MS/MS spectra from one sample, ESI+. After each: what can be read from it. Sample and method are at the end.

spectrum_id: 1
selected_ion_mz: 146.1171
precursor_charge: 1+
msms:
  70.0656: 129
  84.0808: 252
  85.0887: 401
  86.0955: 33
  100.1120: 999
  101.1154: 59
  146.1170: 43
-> The ion is C7H16NO2+. Class: Carboxylic acids and derivatives. Eluted at 0.3 min.
Peaks:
70.0656 = C4H8N+ loss of C3H8O2
84.0808 = C5H10N+ loss of C2H6O2
100.1120 = C6H14N+ loss of CH2O2
146.1170 = C7H16NO2+ (precursor)

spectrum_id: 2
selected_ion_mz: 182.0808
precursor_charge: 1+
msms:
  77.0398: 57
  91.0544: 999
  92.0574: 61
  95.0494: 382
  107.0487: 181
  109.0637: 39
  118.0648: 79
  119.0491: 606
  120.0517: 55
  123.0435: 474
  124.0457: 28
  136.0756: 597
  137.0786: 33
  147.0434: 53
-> [M+H]+ of C9H11NO3: Tyrosine, NC(Cc1ccc(O)cc1)C(=O)O. Class: Carboxylic acids and derivatives. Eluted at 0.4 min.
Chance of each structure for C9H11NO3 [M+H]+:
Tyrosine, NC(Cc1ccc(O)cc1)C(=O)O (90%)
none of these (10%)
Peaks:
77.0398 = C6H5+ phenyl
91.0544 = C7H7+ benzyl/tropylium
95.0494 = C6H7O+ from *c1ccc(O)cc1
107.0487 = C7H7O+ hydroxybenzyl
118.0648 = C8H8N+ loss of CH2O2 + H2O
119.0491 = C8H7O+ loss of CH5NO2
123.0435 = C7H7O2+ loss of C2H5NO
136.0756 = C8H10NO+ tyrosine immonium
147.0434 = C9H7O2+ loss of H2O + NH3

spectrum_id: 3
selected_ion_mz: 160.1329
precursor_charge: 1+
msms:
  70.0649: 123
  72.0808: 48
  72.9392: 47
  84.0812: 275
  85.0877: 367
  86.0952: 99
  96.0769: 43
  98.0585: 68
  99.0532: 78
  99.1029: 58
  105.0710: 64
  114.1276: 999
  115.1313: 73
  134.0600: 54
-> The ion is C8H18NO2+. Class: Carboxylic acids and derivatives. Eluted at 0.4 min.
Peaks:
70.0649 = C4H8N+ loss of C4H10O2
72.0808 = C4H10N+ loss of C4H8O2
84.0812 = C5H10N+ loss of C3H8O2
86.0952 = C5H12N+ loss of C3H6O2
98.0585 = C5H8NO+ loss of C3H10O
114.1276 = C7H16N+ loss of CH2O2

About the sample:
Sample origin: Mus musculus
Acquired on: maXis
Preparation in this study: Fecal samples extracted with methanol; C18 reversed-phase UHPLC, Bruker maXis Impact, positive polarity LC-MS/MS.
Extract: methanol
Method: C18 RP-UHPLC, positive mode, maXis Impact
Material: feces
Title: SEED Mouse Fecal
Repository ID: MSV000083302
